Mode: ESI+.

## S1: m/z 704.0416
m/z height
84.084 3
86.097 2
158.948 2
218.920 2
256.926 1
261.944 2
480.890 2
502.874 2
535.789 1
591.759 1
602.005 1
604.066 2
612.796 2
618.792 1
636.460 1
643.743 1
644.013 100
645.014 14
C19H22ClF3N3O20+ fits the precursor and fragments; [M+H]+ of C19H21ClF3N3O20. Structure not assigned. Observed at 4 s.

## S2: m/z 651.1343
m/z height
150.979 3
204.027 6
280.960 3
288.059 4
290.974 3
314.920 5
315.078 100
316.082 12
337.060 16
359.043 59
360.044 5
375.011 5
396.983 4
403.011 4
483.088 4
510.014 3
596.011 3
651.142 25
No annotation. Observed at 21 s.

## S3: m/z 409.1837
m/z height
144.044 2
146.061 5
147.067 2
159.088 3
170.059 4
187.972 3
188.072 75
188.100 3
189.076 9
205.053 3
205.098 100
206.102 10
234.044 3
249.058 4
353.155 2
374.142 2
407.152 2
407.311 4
The ion is C22H25N4O4+. Likely class: Indoles and derivatives. Observed at 87 s.
Peaks:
  146.061 = C9H8NO+
  170.059 = C11H8NO+
  188.072 = C11H10NO2+
  205.098 = C11H13N2O2+

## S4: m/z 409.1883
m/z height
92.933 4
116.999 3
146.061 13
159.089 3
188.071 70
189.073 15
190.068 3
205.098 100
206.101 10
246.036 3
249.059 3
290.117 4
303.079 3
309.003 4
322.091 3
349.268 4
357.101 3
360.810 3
The ion is C22H25N4O4+. Likely class: Indoles and derivatives. Observed at 89 s.
Peaks:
  146.061 = C9H8NO+
  188.071 = C11H10NO2+
  205.098 = C11H13N2O2+
  290.117 = C19H16NO2+

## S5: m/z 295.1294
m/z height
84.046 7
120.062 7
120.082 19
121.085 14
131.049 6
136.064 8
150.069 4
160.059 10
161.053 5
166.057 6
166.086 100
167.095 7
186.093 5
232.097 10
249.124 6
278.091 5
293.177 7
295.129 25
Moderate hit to Glutamylphenylalanine, NC(CCC(=O)NC(Cc1ccccc1)C(=O)O)C(=O)O; C14H18N2O5 as [M+H]+. The formula is firmer than the structure. Compound class: Organic acids and derivatives / Carboxylic acids and derivatives. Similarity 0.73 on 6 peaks. Observed at 126 s.
Peaks:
  84.046 = C4H6NO+
  120.082 = C8H10N+
  131.049 = C9H7O+
  166.086 = C9H12NO2+
  186.093 = C12H12NO+
  232.097 = C13H14NO3+
  295.129 = precursor

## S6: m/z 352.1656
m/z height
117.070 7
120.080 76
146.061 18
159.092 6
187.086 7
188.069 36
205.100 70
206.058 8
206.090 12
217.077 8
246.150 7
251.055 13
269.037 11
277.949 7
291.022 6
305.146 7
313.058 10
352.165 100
H-phe-trp-oh, NC(Cc1ccccc1)C(=O)NC(Cc1c[nH]c2ccccc12)C(=O)O or a close isomer (C20H21N3O3, [M+H]+). Likely class: Carboxylic acids and derivatives. Observed at 163 s.
Structure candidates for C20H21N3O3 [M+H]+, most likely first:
  0.93 H-phe-trp-oh, NC(Cc1ccccc1)C(=O)NC(Cc1c[nH]c2ccccc12)C(=O)O
  0.07 none of these
Peaks:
  117.070 = C9H9+
  120.080 = C8H10N+
  146.061 = C9H8NO+
  159.092 = C10H11N2+
  187.086 = C11H11N2O+
  188.069 = C11H10NO2+
  205.100 = C16H13+
  217.077 = C15H9N2+
  352.165 = precursor

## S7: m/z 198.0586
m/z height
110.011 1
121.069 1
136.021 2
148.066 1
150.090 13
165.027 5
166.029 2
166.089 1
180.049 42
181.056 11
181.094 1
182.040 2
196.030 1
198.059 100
The ion is C9H12NO2S+. Observed at 168 s.
Peaks:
  136.021 = C7H6NS+
  150.090 = C9H12NO+
  180.049 = C9H10NOS+
  198.059 = precursor

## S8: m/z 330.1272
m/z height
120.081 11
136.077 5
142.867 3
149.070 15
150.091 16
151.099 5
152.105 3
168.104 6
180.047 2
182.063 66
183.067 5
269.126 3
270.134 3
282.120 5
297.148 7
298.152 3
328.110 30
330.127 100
[M+H]+ of C17H19N3O2S. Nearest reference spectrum Ufiprazole, c1nc(CSc2nc3ccc(OC)cc3[nH]2)c(C)c(OC)c1C; the fit is partial, so an isomer is as likely. Belongs to Benzimidazoles. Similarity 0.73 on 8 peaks. Observed at 175 s.
Peaks:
  120.081 = C8H10N+
  136.077 = C8H10NO+
  149.070 = C8H9N2O+
  150.091 = C9H12NO+
  182.063 = C9H12NOS+
  330.127 = precursor

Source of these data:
Source: Homo sapiens
Acquired on: maXis
Preparation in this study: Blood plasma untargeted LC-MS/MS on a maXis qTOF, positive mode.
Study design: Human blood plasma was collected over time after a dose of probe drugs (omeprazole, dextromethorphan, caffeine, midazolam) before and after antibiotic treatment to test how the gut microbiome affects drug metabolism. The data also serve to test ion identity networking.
Sample: treatment: probe drugs (omeprazole, dextromethorphan, caffeine, midazolam); clinical group: after antibiotics; material: blood plasma; time: 360 min after dosing; method: LC-MS/MS positive mode maXis
Data set: INN - Drug Metabolism Blood
Keywords: blood, human, mass spectrometry, metabolomics, untargeted, drug metabolism
